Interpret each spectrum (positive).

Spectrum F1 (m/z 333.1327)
70.898:3 93.070:3 101.104:3 123.044:39[C7H7O2+] 145.065:19[C10H9O+] 149.060:100[C9H9O2+] 159.081:4[C11H11O+] 161.060:11[C10H9O2+] 173.128:4 179.070:11[C10H11O3+] 187.075:34[C12H11O2+] 205.085:17[C12H13O3+] 241.086:21[C15H13O3+ loss of C3H8O3] 251.108:4 255.101:8[C16H15O3+ loss of C2H6O3] 261.092:5 279.101:45[C18H15O3+ loss of 3 H2O] 287.092:17[C16H15O5+ loss of C2H6O] 297.112:61[C18H17O4+ loss of 2 H2O] 298.115:8 308.280:3 333.133:5[precursor]
Assignment: Composition C18H21O6+; not identified further. Estimated probability 1.00. Observed at 2.6 min.

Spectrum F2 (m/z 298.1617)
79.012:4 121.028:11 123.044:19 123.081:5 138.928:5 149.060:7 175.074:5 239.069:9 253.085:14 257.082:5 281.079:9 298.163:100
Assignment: Unknown. Observed at 2.7 min.

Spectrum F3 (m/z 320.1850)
58.066:13[C3H8N+] 83.049:5[C5H7O+] 96.081:5[C6H10N+] 107.049:22[C7H7O+] 108.080:4 121.064:17[C8H9O+] 157.065:8[C11H9O+] 159.080:8[C11H11O+] 168.809:4 189.145:5 200.127:5[C10H18NO3+] 202.122:100[C13H16NO+] 203.126:6 274.107:8 302.176:10 320.185:27[precursor]
Assignment: Ion C18H26NO4+, likely [M+H]+ of C18H25NO4; structure open. Estimated probability 0.84. Observed at 2.8 min.

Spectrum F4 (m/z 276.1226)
119.049:6[C8H7O+] 135.044:7[C8H7O2+] 172.091:5 199.098:26[C13H13NO+•] 214.122:25[C14H16NO+ loss of CH2O3] 216.102:7[C13H14NO2+ loss of C2H4O2] 217.050:5[C12H9O4+ loss of C3H9N] 229.086:24[C14H13O3+ loss of CH5NO] 230.091:11 230.118:40[C14H16NO2+ loss of CH2O2] 258.112:100[C15H16NO3+ loss of H2O] 276.122:30[precursor]
Assignment: Composition C15H18NO4+; not identified further. Estimated probability 1.00. Observed at 3.0 min.

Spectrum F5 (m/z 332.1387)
64.022:5 74.873:3 99.044:4[C5H7O2+] 137.127:4 187.945:6 288.089:7[C18H12N2O2+•] 289.097:14[C18H13N2O2+ loss of C2H5N] 298.109:8[C20H14N2O+•] 315.113:14[C20H15N2O2+ loss of NH3] 332.139:100[precursor]
Assignment: Tentative composition C20H18N3O2+. Estimated probability 0.71. Observed at 3.2 min.

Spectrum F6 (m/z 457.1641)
76.941:5 107.049:100[C7H7O+] 119.049:16[C8H7O+] 123.042:5 135.044:16[C8H7O2+] 147.044:6[C9H7O2+] 157.011:5 191.860:6 229.086:64[C14H13O3+] 230.088:7 246.291:6 257.081:78[C15H13O4+] 427.957:7
Assignment: Composition C28H25O6+; not identified further. Estimated probability 0.98. Observed at 3.6 min.

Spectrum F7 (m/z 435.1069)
107.049:100[C7H7O+] 311.055:19[C17H11O6+] 323.054:33[C18H11O6+] 399.086:17[C24H15O6+ loss of 2 H2O] 417.096:69[C24H17O7+ loss of H2O] 418.102:9 435.109:38[precursor]
Assignment: Composition C24H19O8+; not identified further. Estimated probability 1.00. Observed at 3.8 min.

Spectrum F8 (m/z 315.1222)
63.026:5 107.049:11[C7H7O+] 123.044:22[C7H7O2+] 137.023:11[C7H5O3+] 149.059:10[C9H9O2+] 165.085:5 251.105:11 253.187:6 255.065:10[C15H11O4+ loss of C3H8O] 256.073:9 269.081:100[C16H13O4+ loss of C2H6O] 269.111:11 270.085:9 279.102:13[C18H15O3+ loss of 2 H2O] 297.076:13 297.112:57[C18H17O4+ loss of H2O] 315.122:18[precursor]
Assignment: Ion C18H19O5+, likely [M+H]+ of C18H18O5; structure open. Estimated probability 0.99. Observed at 3.8 min.
Chance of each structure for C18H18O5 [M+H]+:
- COc1cc(CCCO)cc2cc(-c3ccc(O)c(O)c3)oc12 (0.45)
- COc1cc(CCCO)cc2cc(-c3cc(O)cc(O)c3)oc12 (0.05)
- COc1cccc2cc(-c3c(CCCO)ccc(O)c3O)oc12 (0.04)
- something else (0.46)

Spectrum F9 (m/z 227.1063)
51.080:2 90.977:6 91.054:44[C7H7+] 105.070:57[C8H9+] 107.049:21[C7H7O+] 109.065:6[C7H9O+] 110.922:3 119.049:92[C8H7O+] 120.057:6 121.064:6[C8H9O+] 123.080:3 129.070:3 133.065:100[C9H9O+ loss of C6H6O] 134.068:3 171.116:3 181.101:6[C14H13+ loss of CH2O2] 185.095:3 191.085:4[C15H11+ loss of 2 H2O] 194.073:4 199.111:4[C14H15O+ loss of CO] 209.096:14[C15H13O+ loss of H2O] 212.083:8 227.106:28[precursor]
Assignment: Composition C15H15O2+; not identified further. Estimated probability 1.00. Observed at 3.9 min.

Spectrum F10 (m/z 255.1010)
110.908:6 119.049:32[C8H7O+] 147.044:100[C9H7O2+] 213.091:51[C14H13O2+ loss of C2H2O] 214.092:8 227.107:27[C15H15O2+ loss of CO] 237.089:8 255.101:84[precursor]
Assignment: Composition C16H15O3+; not identified further. Estimated probability 1.00. Observed at 3.9 min.
Chance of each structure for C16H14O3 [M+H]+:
- 3-(4-methoxyphenyl)-5-methyl-3H-1-benzofuran-2-one, COc1ccc(C2C(=O)Oc3ccc(C)cc32)cc1 (0.06)
- 3-(2-hydroxy-5-methylphenyl)-5-methyl-3H-1-benzofuran-2-one, Cc1ccc(O)c(C2C(=O)Oc3ccc(C)cc32)c1 (0.04)
- something else (0.90)

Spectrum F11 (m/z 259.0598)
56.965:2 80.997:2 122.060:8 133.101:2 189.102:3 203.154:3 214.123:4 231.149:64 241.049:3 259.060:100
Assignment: Not annotated. Observed at 4.3 min.

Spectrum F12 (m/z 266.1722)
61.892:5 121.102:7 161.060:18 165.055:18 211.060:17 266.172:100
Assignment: Not annotated. Observed at 4.3 min.

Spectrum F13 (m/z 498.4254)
51.933:3 100.076:68[C5H10NO+] 147.971:4 332.083:6 364.321:100[C23H42NO2+] 365.324:8 480.415:74[C28H54N3O3+ loss of H2O] 481.418:18 498.426:75[precursor]
Assignment: Tentative composition C28H56N3O4+. Estimated probability 0.61. Observed at 4.4 min.

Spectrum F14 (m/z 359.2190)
123.042:10[C5H8NaO2+] 327.144:7 359.219:100[precursor]
Assignment: Composition C20H32NaO4+; not identified further. Another ion of the same compound would help confirm this. Estimated probability 0.98. Observed at 4.5 min.

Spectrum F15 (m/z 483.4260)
58.082:3 60.058:3 66.906:3 72.081:14[C4H10N+] 103.942:3 114.102:13[C5H12N3+] 115.086:4[C5H11N2O+] 377.352:4[C24H45N2O+] 378.335:12[C24H44NO2+] 396.346:7[C24H46NO3+ loss of C3H9N3] 420.357:14[C25H46N3O2+ loss of C2H9NO] 457.531:3 483.427:100[precursor]
Assignment: Ion C27H55N4O3+, likely [M+H]+ of C27H54N4O3; structure open. Estimated probability 0.91. Observed at 4.7 min.
Chance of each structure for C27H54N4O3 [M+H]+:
- N=C(N)NCCCCNC(=O)CCCCCCCCCCCCCCCCCCCCC(=O)O (in silico) (0.13)
- CN(C)C(=N)NCCCCNC(=O)CCCCCCCCCCCCCCCCCCC(=O)O (in silico) (0.08)
- something else (0.79)

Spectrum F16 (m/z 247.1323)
60.085:4 66.049:4 91.054:15[C7H7+] 105.070:20[C8H9+] 111.082:5 119.086:5[C9H11+] 121.065:7[C8H9O+] 124.087:19 131.049:11[C9H7O+] 132.057:6 132.172:6 135.044:42[C8H7O2+] 149.060:100[C9H9O2+ loss of C6H10O] 163.075:10[C10H11O2+ loss of C5H8O] 247.132:26[precursor]
Assignment: Composition C15H19O3+; not identified further. Estimated probability 1.00. Observed at 4.7 min.

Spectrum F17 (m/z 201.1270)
55.969:3 145.065:29[C10H9O+ loss of C4H8] 145.101:8[C11H13+ loss of C3H4O] 173.096:60[C12H13O+ loss of C2H4] 201.127:100[precursor]
Assignment: Composition C14H17O+; not identified further. Estimated probability 1.00. Observed at 5.1 min.
Chance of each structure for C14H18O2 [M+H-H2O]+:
- 3-(4-ethoxyphenyl)cyclohex-2-en-1-ol, CCOc1ccc(C2=CC(O)CCC2)cc1 (0.09)
- cyclopenten-1-yl-(4-ethoxyphenyl)methanol, CCOc1ccc(C(O)C2=CCCC2)cc1 (0.05)
- 6-(4-ethoxyphenyl)bicyclo[3.1.0]hexan-6-ol, CCOc1ccc(C2(O)C3CCCC32)cc1 (0.03)
- 1-(4-ethoxyphenyl)cyclohex-2-en-1-ol, CCOc1ccc(C2(O)C=CCCC2)cc1 (0.03)
- something else (0.80)

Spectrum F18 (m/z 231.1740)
59.978:4 69.070:10[C5H9+] 81.070:5[C6H9+] 83.049:8[C5H7O+] 84.960:6 95.085:5[C7H11+] 107.086:6[C8H11+] 119.085:13[C9H11+] 121.101:10[C9H13+] 123.080:7[C8H11O+] 135.081:10[C9H11O+ loss of C7H12] 143.086:7[C11H11+ loss of C5H12O] 157.101:11[C12H13+ loss of C4H10O] 159.116:6[C12H15+ loss of C4H8O] 161.096:41[C11H13O+ loss of C5H10] 161.133:8[C12H17+ loss of C4H6O] 163.111:7[C11H15O+ loss of C5H8] 171.117:7[C13H15+ loss of C3H8O] 175.112:31[C12H15O+ loss of C4H8] 189.127:10[C13H17O+ loss of C3H6] 203.180:11 213.164:23[C16H21+ loss of H2O] 231.174:100[precursor]
Assignment: Composition C16H23O+; not identified further. Estimated probability 1.00. Observed at 5.8 min.

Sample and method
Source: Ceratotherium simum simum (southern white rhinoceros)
Acquired on: Q Exactive
Sample: extract: methanol-water (1:1); method: C18 reverse phase, positive ESI, Q Exactive; sex: male; health: healthy; material: feces
Dataset: SD Zoo - Rhino fecal samples 2019
